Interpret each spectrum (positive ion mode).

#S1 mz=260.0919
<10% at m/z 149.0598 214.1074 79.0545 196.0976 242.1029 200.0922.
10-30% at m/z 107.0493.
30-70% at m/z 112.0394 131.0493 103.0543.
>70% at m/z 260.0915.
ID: Ion formula C14H14NO4+; adduct and structure open. Estimated probability 0.98. Retention time: 366 s.
Assigned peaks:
- 79.0545: C6H7+ (C8H7NO4 lost)
- 103.0543: C8H7+ (C6H7NO4 lost)
- 107.0493: C7H7O+ (C7H7NO3 lost)
- 112.0394: C5H6NO2+ (C9H8O2 lost)
- 131.0493: C9H7O+ (C5H7NO3 lost)
- 149.0598: C9H9O2+ (C5H5NO2 lost)
- 260.0915: precursor

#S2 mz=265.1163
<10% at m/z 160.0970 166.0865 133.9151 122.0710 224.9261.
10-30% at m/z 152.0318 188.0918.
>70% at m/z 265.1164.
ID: Ion formula C11H18N2NaO4+; adduct and structure open. Estimated probability 0.93. Retention time: 341 s.
Assigned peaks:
- 152.0318: C5H7NNaO3+ (C6H11NO lost)
- 160.0970: C7H14NO3+ (C4H4NNaO lost)
- 166.0865: C9H12NO2+ (C2H6NNaO2 lost)
- 188.0918: C8H14NO4+ (C3H4NNa lost)
- 265.1164: precursor

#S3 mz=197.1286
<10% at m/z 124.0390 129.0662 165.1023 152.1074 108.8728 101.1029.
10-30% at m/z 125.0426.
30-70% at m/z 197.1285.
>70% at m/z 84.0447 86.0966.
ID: Ion formula C10H17N2O2+; adduct and structure open. Likely class: Carboxylic acids and derivatives. May be an in-source fragment. Estimated probability 0.93. Retention time: 342 s.
Assigned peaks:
- 84.0447: C4H6NO+ (C6H11NO lost)
- 86.0966: C5H12N+ (C5H5NO2 lost)
- 124.0390: C6H6NO2+ (C4H11N lost)
- 129.0662: C5H9N2O2+ (C5H8 lost)
- 152.1074: C9H14NO+ (CH3NO lost)
- 165.1023: C9H13N2O+ (CH4O lost)
- 197.1285: precursor

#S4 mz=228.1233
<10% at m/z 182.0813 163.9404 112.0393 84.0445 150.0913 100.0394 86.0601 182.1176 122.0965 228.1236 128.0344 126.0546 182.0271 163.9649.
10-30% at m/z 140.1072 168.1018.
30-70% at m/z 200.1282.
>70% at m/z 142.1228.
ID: Ion formula C11H18NO4+; adduct and structure open. Estimated probability 1.00. Retention time: 347 s.
Assigned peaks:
- 84.0445: C4H6NO+ (C7H12O3 lost)
- 86.0601: C4H8NO+ (C7H10O3 lost)
- 100.0394: C4H6NO2+ (C7H12O2 lost)
- 112.0393: C5H6NO2+ (C6H12O2 lost)
- 122.0965: C8H12N+ (C3H6O4 lost)
- 128.0344: C5H6NO3+ (C6H12O lost)
- 140.1072: C8H14NO+ (C3H4O3 lost)
- 142.1228: C8H16NO+ (C3H2O3 lost)
- 150.0913: C9H12NO+ (C2H6O3 lost)
- 168.1018: C9H14NO2+ (C2H4O2 lost)
- 182.0813: C9H12NO3+ (C2H6O lost)
- 182.1176: C10H16NO2+ (CH2O2 lost)
- 200.1282: C10H18NO3+ (CO lost)
- 228.1236: precursor

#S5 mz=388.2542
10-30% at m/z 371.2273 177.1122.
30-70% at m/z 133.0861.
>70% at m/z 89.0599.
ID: Octaethylene glycol, OCCOCCOCCOCCOCCOCCOCCOCCO; C16H34O9, [M+NH4]+. No standard was run. Estimated probability 0.91. Retention time: 362 s.
Assigned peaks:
- 89.0599: C4H9O2+ (*CCOCCO)
- 133.0861: C6H13O3+ (*CCOCCOCCO)
- 177.1122: C8H17O4+ (*CCOCCOCCOCCO)
- 371.2273: C16H35O9+ (NH3 lost)
Chance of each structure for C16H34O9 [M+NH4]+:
- Octaethylene glycol, OCCOCCOCCOCCOCCOCCOCCOCCO (91%)
- none of these (9%)

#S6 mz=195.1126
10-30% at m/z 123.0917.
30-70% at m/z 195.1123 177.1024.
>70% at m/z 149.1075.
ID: Ion formula C10H15N2O2+; adduct and structure open. Estimated probability 0.99. Retention time: 369 s.
Assigned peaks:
- 123.0917: C7H11N2+ (C3H4O2 lost)
- 149.1075: C9H13N2+ (CH2O2 lost)
- 177.1024: C10H13N2O+ (H2O lost)
- 195.1123: precursor

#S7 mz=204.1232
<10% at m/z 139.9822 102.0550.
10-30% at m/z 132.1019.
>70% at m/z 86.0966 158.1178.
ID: Ion formula C9H18NO4+; adduct and structure open. Likely class: Carboxylic acids and derivatives. Estimated probability 1.00. Retention time: 340 s.
Assigned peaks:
- 86.0966: C5H12N+ (C4H6O4 lost)
- 132.1019: C6H14NO2+ (C3H4O2 lost)
- 158.1178: C8H16NO2+ (CH2O2 lost)

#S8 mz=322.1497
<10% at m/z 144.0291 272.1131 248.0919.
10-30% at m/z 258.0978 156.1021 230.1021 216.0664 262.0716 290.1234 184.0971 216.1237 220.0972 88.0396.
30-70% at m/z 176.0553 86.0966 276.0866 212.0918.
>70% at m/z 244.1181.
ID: C13H24NO8+; most likely C13H23NO8 as [M+H]+. No structure assigned. Likely class: Carboxylic acids and derivatives. Estimated probability 0.99. Retention time: 352 s.
Assigned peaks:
- 86.0966: C5H12N+
- 88.0396: C3H6NO2+
- 144.0291: C5H6NO4+ (C8H18O4 lost)
- 156.1021: C8H14NO2+ (C5H10O6 lost)
- 176.0553: C6H10NO5+ (C7H14O3 lost)
- 184.0971: C9H14NO3+ (C4H10O5 lost)
- 212.0918: C10H14NO4+ (C3H10O4 lost)
- 216.1237: C10H18NO4+ (C3H6O4 lost)
- 220.0972: C12H14NO3+ (CH10O5 lost)
- 230.1021: C10H16NO5+ (C3H8O3 lost)
- 244.1181: C11H18NO5+ (C2H6O3 lost)
- 258.0978: C11H16NO6+ (C2H8O2 lost)
- 272.1131: C12H18NO6+ (CH6O2 lost)
- 290.1234: C12H20NO7+ (CH4O lost)

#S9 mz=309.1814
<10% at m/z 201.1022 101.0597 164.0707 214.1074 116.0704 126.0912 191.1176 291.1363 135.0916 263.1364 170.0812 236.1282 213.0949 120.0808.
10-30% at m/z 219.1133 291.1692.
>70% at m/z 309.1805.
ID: Ion formula C16H25N2O4+; adduct and structure open. Estimated probability 0.99. Retention time: 345 s.
Assigned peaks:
- 101.0597: C5H9O2+
- 116.0704: C5H10NO2+ (C11H15NO2 lost)
- 120.0808: C8H10N+ (C8H15NO4 lost)
- 126.0912: C7H12NO+ (C9H13NO3 lost)
- 135.0916: C8H11N2+ (C8H14O4 lost)
- 164.0707: C9H10NO2+ (C7H15NO2 lost)
- 170.0812: C8H12NO3+ (C8H13NO lost)
- 191.1176: C11H15N2O+ (C5H10O3 lost)
- 214.1074: C10H16NO4+ (C6H9N lost)
- 219.1133: C12H15N2O2+ (C4H10O2 lost)
- 236.1282: C13H18NO3+ (C3H7NO lost)
- 291.1692: C16H23N2O3+ (H2O lost)
- 309.1805: precursor

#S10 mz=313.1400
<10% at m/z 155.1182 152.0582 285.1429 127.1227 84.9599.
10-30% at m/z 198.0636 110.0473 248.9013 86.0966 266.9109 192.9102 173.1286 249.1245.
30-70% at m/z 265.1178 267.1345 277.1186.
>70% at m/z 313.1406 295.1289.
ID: C14H21N2O6+; most likely C14H20N2O6 as [M+H]+. No structure assigned. Estimated probability 0.74. Retention time: 376 s.
Assigned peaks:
- 86.0966: C5H12N+
- 110.0473: C5H6N2O+•
- 127.1227: C7H15N2+ (C7H6O6 lost)
- 155.1182: C8H15N2O+ (C6H6O5 lost)
- 173.1286: C8H17N2O2+ (C6H4O4 lost)
- 198.0636: C8H10N2O4+•
- 249.1245: C13H17N2O3+ (CH2O2 + H2O lost)
- 265.1178: C13H17N2O4+ (CH4O2 lost)
- 267.1345: C13H19N2O4+ (CH2O2 lost)
- 277.1186: C14H17N2O4+ (2 H2O lost)
- 295.1289: C14H19N2O5+ (H2O lost)
- 313.1406: precursor

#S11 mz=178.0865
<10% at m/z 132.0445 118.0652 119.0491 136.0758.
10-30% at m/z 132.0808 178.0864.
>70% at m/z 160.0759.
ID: C10H12NO2+; most likely C10H11NO2 as [M+H]+. No structure assigned. Estimated probability 0.90. Retention time: 359 s.
Assigned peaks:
- 118.0652: C8H8N+ (C2H4O2 lost)
- 119.0491: C8H7O+ (C2H5NO lost)
- 132.0445: C8H6NO+ (C2H6O lost)
- 132.0808: C9H10N+ (CH2O2 lost)
- 136.0758: C8H10NO+ (C2H2O lost)
- 160.0759: C10H10NO+ (H2O lost)
- 178.0864: precursor
Chance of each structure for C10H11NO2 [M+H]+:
- 3-(2-hydroxyethyl)-1,3-dihydroindol-2-one, O=C1Nc2ccccc2C1CCO (9%)
- 3-hydroxy-1,3,4,5-tetrahydro-1-benzazepin-2-one, O=C1Nc2ccccc2CCC1O (8%)
- 3a-Hydroxyfuroindoline, OC12CCOC1Nc1ccccc12 (4%)
- CC1c2ccccc2NC(=O)C1O (in silico) (3%)
- none of these (76%)

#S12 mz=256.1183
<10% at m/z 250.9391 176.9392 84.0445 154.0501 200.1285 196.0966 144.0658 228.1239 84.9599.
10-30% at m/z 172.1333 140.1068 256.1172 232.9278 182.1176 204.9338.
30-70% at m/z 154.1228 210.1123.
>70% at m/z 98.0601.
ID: Ion formula C12H18NO5+; adduct and structure open. Likely class: Carboxylic acids and derivatives. Estimated probability 0.99. Retention time: 347 s.
Assigned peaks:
- 84.0445: C4H6NO+ (C8H12O4 lost)
- 98.0601: C5H8NO+ (C7H10O4 lost)
- 140.1068: C8H14NO+ (C4H4O4 lost)
- 154.0501: C7H8NO3+ (C5H10O2 lost)
- 154.1228: C9H16NO+ (C3H2O4 lost)
- 172.1333: C9H18NO2+ (C3O3 lost)
- 182.1176: C10H16NO2+ (C2H2O3 lost)
- 196.0966: C10H14NO3+ (C2H4O2 lost)
- 200.1285: C10H18NO3+ (C2O2 lost)
- 210.1123: C11H16NO3+ (CH2O2 lost)
- 256.1172: precursor

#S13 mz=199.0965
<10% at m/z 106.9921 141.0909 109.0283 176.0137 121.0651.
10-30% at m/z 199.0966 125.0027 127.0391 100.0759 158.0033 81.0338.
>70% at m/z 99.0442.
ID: Ion formula C10H15O4+; adduct and structure open. Estimated probability 1.00. Retention time: 356 s.
Assigned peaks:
- 81.0338: C5H5O+ (C5H10O3 lost)
- 99.0442: C5H7O2+ (C5H8O2 lost)
- 127.0391: C6H7O3+ (C4H8O lost)
- 141.0909: C8H13O2+ (C2H2O2 lost)
- 199.0966: precursor

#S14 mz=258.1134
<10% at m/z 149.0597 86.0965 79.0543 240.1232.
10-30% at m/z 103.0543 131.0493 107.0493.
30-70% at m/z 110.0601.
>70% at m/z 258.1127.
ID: Ion formula C15H16NO3+; adduct and structure open. Estimated probability 1.00. Retention time: 376 s.
Assigned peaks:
- 103.0543: C8H7+ (C7H9NO3 lost)
- 107.0493: C7H7O+ (C8H9NO2 lost)
- 110.0601: C6H8NO+ (C9H8O2 lost)
- 131.0493: C9H7O+ (C6H9NO2 lost)
- 149.0597: C9H9O2+ (C6H7NO lost)
- 258.1127: precursor

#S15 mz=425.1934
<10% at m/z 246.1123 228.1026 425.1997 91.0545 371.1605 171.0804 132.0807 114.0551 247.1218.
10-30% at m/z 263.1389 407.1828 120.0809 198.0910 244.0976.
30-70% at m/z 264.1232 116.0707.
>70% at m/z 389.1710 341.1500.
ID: C20H29N2O8+; most likely C20H28N2O8 as [M+H]+. No structure assigned. Estimated probability 0.94. Retention time: 349 s.
Assigned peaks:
- 91.0545: C7H7+
- 116.0707: C5H10NO2+
- 120.0809: C8H10N+
- 198.0910: C13H12NO+
- 228.1026: C14H14NO2+ (C6H15NO6 lost)
- 244.0976: C14H14NO3+ (C6H15NO5 lost)
- 246.1123: C14H16NO3+ (C6H13NO5 lost)
- 263.1389: C14H19N2O3+ (C6H10O5 lost)
- 264.1232: C14H18NO4+ (C6H11NO4 lost)
- 341.1500: C19H21N2O4+ (CH8O4 lost)
- 371.1605: C20H23N2O5+ (3 H2O lost)
- 389.1710: C20H25N2O6+ (2 H2O lost)
- 407.1828: C20H27N2O7+ (H2O lost)
Chance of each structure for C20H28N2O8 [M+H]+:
- O=C(CNC(Cc1ccccc1)C(=O)N1CCCC1C(=O)O)C(O)C(O)C(O)CO (in silico) (13%)
- O=C(O)C1CCCN1C(=O)C(Cc1ccccc1)NCC1(O)OC(CO)C(O)C1O (in silico) (4%)
- none of these (83%)

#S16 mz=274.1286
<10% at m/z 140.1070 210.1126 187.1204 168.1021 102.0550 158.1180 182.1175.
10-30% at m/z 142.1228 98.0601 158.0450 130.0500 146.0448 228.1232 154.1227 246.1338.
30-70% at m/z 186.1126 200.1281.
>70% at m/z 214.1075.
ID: Ion formula C12H20NO6+; adduct and structure open. Likely class: Carboxylic acids and derivatives. Estimated probability 1.00. Retention time: 345 s.
Assigned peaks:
- 98.0601: C5H8NO+ (C7H12O5 lost)
- 102.0550: C4H8NO2+ (C8H12O4 lost)
- 130.0500: C5H8NO3+ (C7H12O3 lost)
- 140.1070: C8H14NO+ (C4H6O5 lost)
- 142.1228: C8H16NO+ (C4H4O5 lost)
- 146.0448: C5H8NO4+ (C7H12O2 lost)
- 154.1227: C9H16NO+ (C3H4O5 lost)
- 158.0450: C6H8NO4+ (C6H12O2 lost)
- 158.1180: C8H16NO2+ (C4H4O4 lost)
- 168.1021: C9H14NO2+ (C3H6O4 lost)
- 182.1175: C10H16NO2+ (C2H4O4 lost)
- 186.1126: C9H16NO3+ (C3H4O3 lost)
- 200.1281: C10H18NO3+ (C2H2O3 lost)
- 210.1126: C11H16NO3+ (CH2O2 + H2O lost)
- 214.1075: C10H16NO4+ (C2H4O2 lost)
- 228.1232: C11H18NO4+ (CH2O2 lost)
- 246.1338: C11H20NO5+ (CO lost)

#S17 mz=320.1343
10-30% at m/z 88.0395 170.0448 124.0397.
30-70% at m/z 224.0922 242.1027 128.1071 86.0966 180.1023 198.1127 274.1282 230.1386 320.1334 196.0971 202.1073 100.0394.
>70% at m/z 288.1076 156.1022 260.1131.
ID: Ion formula C13H22NO8+; adduct and structure open. Estimated probability 1.00. Retention time: 367 s.
Assigned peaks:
- 86.0966: C5H12N+
- 88.0395: C3H6NO2+
- 100.0394: C4H6NO2+
- 124.0397: C6H6NO2+ (C7H16O6 lost)
- 128.1071: C7H14NO+ (C6H8O7 lost)
- 156.1022: C8H14NO2+ (C5H8O6 lost)
- 170.0448: C7H8NO4+ (C6H14O4 lost)
- 180.1023: C10H14NO2+ (C3H8O6 lost)
- 196.0971: C10H14NO3+ (C3H8O5 lost)
- 198.1127: C10H16NO3+ (C3H6O5 lost)
- 202.1073: C9H16NO4+ (C4H6O4 lost)
- 224.0922: C11H14NO4+ (C2H8O4 lost)
- 230.1386: C11H20NO4+ (C2H2O4 lost)
- 242.1027: C11H16NO5+ (C2H6O3 lost)
- 260.1131: C11H18NO6+ (C2H4O2 lost)
- 274.1282: C12H20NO6+ (CH2O2 lost)
- 288.1076: C12H18NO7+ (CH4O lost)
- 320.1334: precursor

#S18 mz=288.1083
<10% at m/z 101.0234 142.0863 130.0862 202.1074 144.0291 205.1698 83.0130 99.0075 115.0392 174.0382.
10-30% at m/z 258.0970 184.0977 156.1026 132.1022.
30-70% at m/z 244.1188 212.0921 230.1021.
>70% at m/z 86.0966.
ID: Ion formula C12H18NO7+; adduct and structure open. Likely class: Carboxylic acids and derivatives. Estimated probability 0.99. Retention time: 375 s.
Assigned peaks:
- 83.0130: C4H3O2+
- 86.0966: C5H12N+
- 99.0075: C4H3O3+ (C8H15NO4 lost)
- 101.0234: C4H5O3+ (C8H13NO4 lost)
- 115.0392: C5H7O3+ (C7H11NO4 lost)
- 130.0862: C6H12NO2+ (C6H6O5 lost)
- 132.1022: C6H14NO2+ (C6H4O5 lost)
- 142.0863: C7H12NO2+ (C5H6O5 lost)
- 144.0291: C5H6NO4+ (C7H12O3 lost)
- 156.1026: C8H14NO2+ (C4H4O5 lost)
- 184.0977: C9H14NO3+ (C3H4O4 lost)
- 202.1074: C9H16NO4+ (C3H2O3 lost)
- 212.0921: C10H14NO4+ (C2H4O3 lost)
- 230.1021: C10H16NO5+ (C2H2O2 lost)
- 244.1188: C11H18NO5+ (CO2 lost)
- 258.0970: C11H16NO6+ (CH2O lost)

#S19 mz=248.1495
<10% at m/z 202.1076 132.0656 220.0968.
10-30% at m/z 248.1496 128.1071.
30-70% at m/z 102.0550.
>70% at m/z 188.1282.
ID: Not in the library, but it fragments like a known compound (CC(C)CC(NC(C(=O)O)C(C)O)C(=O)O) offset by +14.0157 = +CH2. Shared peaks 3, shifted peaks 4. Ion C11H22NO5+, neutral C11H21NO5. The scaffold is a hypothesis. Retention time: 371 s.
Assigned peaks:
- 102.0550: C4H8NO2+ (C7H14O3 lost)
- 128.1071: C7H14NO+ (C4H8O4 lost)
- 132.0656: C5H10NO3+ (C6H12O2 lost)
- 188.1282: C9H18NO3+ (C2H4O2 lost)
- 202.1076: C9H16NO4+ (C2H6O lost)
- 248.1496: precursor

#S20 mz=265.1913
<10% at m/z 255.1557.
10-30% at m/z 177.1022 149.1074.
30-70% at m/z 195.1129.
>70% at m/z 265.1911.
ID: Ion formula C15H25N2O2+; adduct and structure open. Estimated probability 0.99. Retention time: 368 s.
Assigned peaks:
- 149.1074: C9H13N2+ (C6H12O2 lost)
- 177.1022: C10H13N2O+ (C5H12O lost)
- 195.1129: C10H15N2O2+ (C5H10 lost)
- 265.1911: precursor

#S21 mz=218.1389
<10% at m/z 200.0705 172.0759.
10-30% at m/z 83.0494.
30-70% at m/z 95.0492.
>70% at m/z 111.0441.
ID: C10H20NO4+; most likely C10H16O4 as [M+NH4]+. No structure assigned. Estimated probability 0.99. Retention time: 346 s.
Assigned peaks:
- 83.0494: C5H7O+ (C5H13NO3 lost)
- 95.0492: C6H7O+ (C4H13NO3 lost)
- 111.0441: C6H7O2+ (C4H13NO2 lost)
Chance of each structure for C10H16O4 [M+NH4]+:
- [5-(2-ethoxyethoxymethyl)furan-2-yl]methanol, CCOCCOCc1ccc(CO)o1 (24%)
- none of these (76%)

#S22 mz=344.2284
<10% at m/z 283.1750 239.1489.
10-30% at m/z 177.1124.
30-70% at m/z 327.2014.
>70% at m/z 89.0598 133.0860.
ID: heptaethylene glycol, OCCOCCOCCOCCOCCOCCOCCO; C14H30O8, [M+NH4]+. No standard was run. Estimated probability 0.96. Retention time: 338 s.
Assigned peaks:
- 89.0598: C4H9O2+ (*CCOCCO)
- 133.0860: C6H13O3+ (*CCOCCOCCO)
- 177.1124: C8H17O4+ (*CCOCCOCCOCCO)
- 283.1750: C12H27O7+ (*OCCOCCOCCOCCOCCOCCO)
- 327.2014: C14H31O8+ (NH3 lost)
Chance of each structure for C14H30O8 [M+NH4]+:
- heptaethylene glycol, OCCOCCOCCOCCOCCOCCOCCO (96%)
- none of these (4%)

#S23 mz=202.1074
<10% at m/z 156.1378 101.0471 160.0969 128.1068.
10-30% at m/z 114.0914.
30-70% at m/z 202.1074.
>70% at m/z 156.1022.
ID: Ion formula C9H16NO4+; adduct and structure open. Likely class: Carboxylic acids and derivatives. Estimated probability 1.00. Retention time: 356 s.
Assigned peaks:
- 114.0914: C6H12NO+ (C3H4O3 lost)
- 156.1022: C8H14NO2+ (CH2O2 lost)
- 160.0969: C7H14NO3+ (C2H2O lost)
- 202.1074: precursor

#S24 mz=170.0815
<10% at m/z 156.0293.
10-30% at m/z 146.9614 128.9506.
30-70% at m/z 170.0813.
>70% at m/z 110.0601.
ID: Ion formula C8H12NO3+; adduct and structure open. Estimated probability 1.00. Retention time: 350 s.
Assigned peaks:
- 110.0601: C6H8NO+ (C2H4O2 lost)
- 170.0813: precursor

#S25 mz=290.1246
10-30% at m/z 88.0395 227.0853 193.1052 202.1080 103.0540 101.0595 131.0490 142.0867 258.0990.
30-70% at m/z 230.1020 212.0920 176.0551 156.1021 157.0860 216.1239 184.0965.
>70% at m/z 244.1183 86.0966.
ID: C12H20NO7+; most likely C12H19NO7 as [M+H]+. No structure assigned. Likely class: Carboxylic acids and derivatives. Estimated probability 0.96. Retention time: 359 s.
Assigned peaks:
- 86.0966: C5H12N+
- 88.0395: C3H6NO2+
- 101.0595: C5H9O2+ (C7H11NO5 lost)
- 103.0540: C8H7+ (C4H13NO7 lost)
- 131.0490: C9H7O+ (C3H13NO6 lost)
- 142.0867: C7H12NO2+ (C5H8O5 lost)
- 156.1021: C8H14NO2+ (C4H6O5 lost)
- 157.0860: C8H13O3+ (C4H7NO4 lost)
- 176.0551: C6H10NO5+ (C6H10O2 lost)
- 184.0965: C9H14NO3+ (C3H6O4 lost)
- 202.1080: C9H16NO4+ (C3H4O3 lost)
- 212.0920: C10H14NO4+ (C2H6O3 lost)
- 216.1239: C10H18NO4+ (C2H2O3 lost)
- 230.1020: C10H16NO5+ (C2H4O2 lost)
- 244.1183: C11H18NO5+ (CH2O2 lost)
- 258.0990: C11H16NO6+ (CH4O lost)

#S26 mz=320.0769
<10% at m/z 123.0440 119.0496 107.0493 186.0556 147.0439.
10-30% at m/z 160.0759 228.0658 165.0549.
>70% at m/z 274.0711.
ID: C15H14NO7+; most likely C15H13NO7 as [M+H]+. No structure assigned. Estimated probability 0.96. Retention time: 357 s.
Assigned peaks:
- 107.0493: C7H7O+
- 119.0496: C8H7O+
- 123.0440: C7H7O2+ (C8H7NO5 lost)
- 160.0759: C10H10NO+ (C5H4O6 lost)
- 165.0549: C9H9O3+ (C6H5NO4 lost)
- 228.0658: C13H10NO3+ (C2H4O4 lost)
- 274.0711: C14H12NO5+ (CH2O2 lost)

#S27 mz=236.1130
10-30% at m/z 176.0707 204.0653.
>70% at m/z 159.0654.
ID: Ion formula C9H18NO6+; adduct and structure open. Estimated probability 0.92. Retention time: 371 s.
Assigned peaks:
- 159.0654: C7H11O4+ (C2H7NO2 lost)
Chance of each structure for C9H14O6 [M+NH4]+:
- triacetin, CC(=O)OCC(COC(C)=O)OC(C)=O (39%)
- none of these (61%)

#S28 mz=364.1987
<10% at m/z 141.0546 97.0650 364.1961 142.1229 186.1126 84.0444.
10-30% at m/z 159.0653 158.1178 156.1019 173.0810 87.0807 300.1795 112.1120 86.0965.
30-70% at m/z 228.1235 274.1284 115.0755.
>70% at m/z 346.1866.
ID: C16H30NO8+; most likely C16H29NO8 as [M+H]+. No structure assigned. Estimated probability 0.90. Retention time: 339 s.
Assigned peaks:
- 84.0444: C4H6NO+
- 86.0965: C5H12N+
- 87.0807: C5H11O+
- 97.0650: C6H9O+
- 112.1120: C7H14N+
- 115.0755: C6H11O2+
- 141.0546: C7H9O3+
- 142.1229: C8H16NO+
- 156.1019: C8H14NO2+
- 158.1178: C8H16NO2+
- 159.0653: C7H11O4+
- 173.0810: C8H13O4+ (C8H17NO4 lost)
- 186.1126: C9H16NO3+ (C7H14O5 lost)
- 228.1235: C11H18NO4+ (C5H12O4 lost)
- 274.1284: C12H20NO6+ (C4H10O2 lost)
- 300.1795: C15H26NO5+ (CH2O2 + H2O lost)
- 346.1866: C16H28NO7+ (H2O lost)
- 364.1961: precursor

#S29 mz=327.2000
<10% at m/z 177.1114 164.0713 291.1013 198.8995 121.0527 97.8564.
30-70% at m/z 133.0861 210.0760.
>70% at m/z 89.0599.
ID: heptaethylene glycol, OCCOCCOCCOCCOCCOCCOCCO; C14H30O8, [M+H]+. No standard was run. Estimated probability 0.95. Retention time: 338 s.
Assigned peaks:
- 89.0599: C4H9O2+ (*CCOCCO)
- 133.0861: C6H13O3+ (*CCOCCOCCO)
- 177.1114: C8H17O4+ (*CCOCCOCCOCCO)
Chance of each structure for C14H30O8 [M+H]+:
- heptaethylene glycol, OCCOCCOCCOCCOCCOCCOCCO (95%)
- none of these (5%)

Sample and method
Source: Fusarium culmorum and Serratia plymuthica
Instrument: Q-Exactive
Preparation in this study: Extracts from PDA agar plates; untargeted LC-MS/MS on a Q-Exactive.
Treatment: co-culture interaction zone
Medium: PDA agar
Study: Fusarium - Serratia Interaction
MassIVE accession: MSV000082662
